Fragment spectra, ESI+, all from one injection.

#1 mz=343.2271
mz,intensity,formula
81.0700,37,C6H9+
95.0862,84,C7H11+
109.1017,50,C8H13+
133.0289,58,C8H5O2+
133.0650,43,C9H9O+
145.0650,37,C10H9O+
147.0805,38,C10H11O+
151.0394,100,C8H7O3+
161.0596,54,C10H9O2+
173.0594,40,C11H9O2+
-> C22H30O3, seen as [M+H]+. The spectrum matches 2-Hydroxy-6-[(8Z,11Z)-8,11,14-pentadecatrien-1-yl]benzoic acid, C=CCC=CCC=CCCCCCCCc1cccc(O)c1C(=O)O (MSI level 2). Chain, branch and double-bond positions are not determined. Eluted at 6.9 min.

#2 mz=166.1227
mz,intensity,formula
80.0508,23,
81.0568,6,
82.0595,6,
84.9594,23,
102.9692,5,
108.0444,7,C6H6NO+ loss of C4H10
109.0517,100,C6H7NO+•
110.0594,7,C6H8NO+ loss of C4H8
122.0601,10,C7H8NO+ loss of C3H8
166.1228,59,C10H16NO+ (precursor)
-> Composition C10H16NO+; not identified further. Eluted at 3.4 min.

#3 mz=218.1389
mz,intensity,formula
85.0289,100,C4H5O2+
128.0510,5,
130.0695,5,
143.0732,12,
144.0786,5,
144.1004,6,
158.0613,12,
218.1357,6,
-> Composition C10H20NO4+; not identified further. Eluted at 0.4 min.

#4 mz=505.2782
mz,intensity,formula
199.0210,9,C6H8NaO6+
217.0323,6,C6H10NaO7+
311.2429,3,
329.2463,100,C20H34NaO2+
330.2509,20,
331.2565,3,
360.2514,3,
487.2669,3,
489.2647,3,
505.2748,14,C26H42NaO8+ (precursor)
-> C26H42NaO8+; most likely C26H42O8 as [M+Na]+. No structure assigned. Eluted at 6.0 min.

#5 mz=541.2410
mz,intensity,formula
181.0107,7,C6H6NaO5+
199.0216,24,C6H8NaO6+
337.1848,4,
347.1988,20,C22H28NaO2+
348.2011,6,
365.2090,100,C22H30NaO3+
366.2111,28,
381.1722,5,
399.1833,7,
541.2416,46,C28H38NaO9+ (precursor)
-> C28H38NaO9+; most likely C28H38O9 as [M+Na]+. No structure assigned. Eluted at 6.9 min.

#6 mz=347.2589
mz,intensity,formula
107.0492,10,C7H7O+
133.0286,62,C8H5O2+
133.0643,18,C9H9O+
147.0444,9,
147.0808,18,C10H11O+
151.0392,100,C8H7O3+
152.0432,9,
161.0601,35,C10H9O2+
175.0755,24,C11H11O2+
329.2478,10,C22H33O2+ loss of H2O
-> [M+H]+ of C22H34O3. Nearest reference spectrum Ginkgolic acid, CCCCCCC=CCCCCCCCc1cccc(O)c1C(=O)O; the fit is partial, so an isomer is as likely. Chain, branch and double-bond positions are not determined. Eluted at 7.5 min.

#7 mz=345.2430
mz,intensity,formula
133.0292,59,C8H5O2+
133.0662,11,
147.0802,13,C10H11O+
151.0395,100,C8H7O3+
159.0435,20,C10H7O2+
159.0807,11,C11H11O+
161.0593,32,C10H9O2+
173.0603,28,C11H9O2+
191.0705,12,C11H11O3+
327.2338,19,
-> Composition C22H33O3+; not identified further. Eluted at 7.1 min.
Candidates, with the chance of each: anacardic acid diene, CCCC=CCC=CCCCCCCCc1cccc(O)c1C(=O)O as [M+H]+ 45%; 6-((Z)-14-hydroxypentadec-8-en-1-yl)salicylic acid, CC(O)CCCCC=CCCCCCCCc1cccc(O)c1C(=O)O as [M+H-H2O]+ 4%; 2-hydroxy-6-[(E)-7-hydroxypentadec-8-enyl]benzoic acid, CCCCCCC=CC(O)CCCCCCc1cccc(O)c1C(=O)O as [M+H-H2O]+ 3%; not listed 48%

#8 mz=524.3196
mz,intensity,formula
223.1498,4,C14H20FO+
327.1537,4,C19H19F2N3+•
343.1975,4,C21H25F2N2+
360.2555,23,C20H31FN5+
361.2626,5,
378.2622,4,C23H34F2NO+
492.3082,4,
524.3228,100,C30H40F2N5O+ (precursor)
-> Formula only (level 4): C30H39F2N5O, [M+H]+. Eluted at 4.9 min.

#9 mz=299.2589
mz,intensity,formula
69.0715,10,
81.0701,39,C6H9+
83.0872,16,
95.0862,100,C7H11+
107.0860,13,C8H11+
109.1011,60,C8H13+
121.1015,8,C9H13+
123.1165,17,C9H15+
137.1331,17,C10H17+
149.1328,10,C11H17+
-> Composition C18H35O3+; not identified further. Eluted at 7.7 min.

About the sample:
Organism: Homo sapiens
Instrument: maXis
Preparation in this study: Plasma extracts analysed by reversed-phase C18 LC-MS/MS on a maXis QTOF in positive mode.
Sample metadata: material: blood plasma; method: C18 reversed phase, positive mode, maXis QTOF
Data set: ONR - Human-Plasma - QTOF
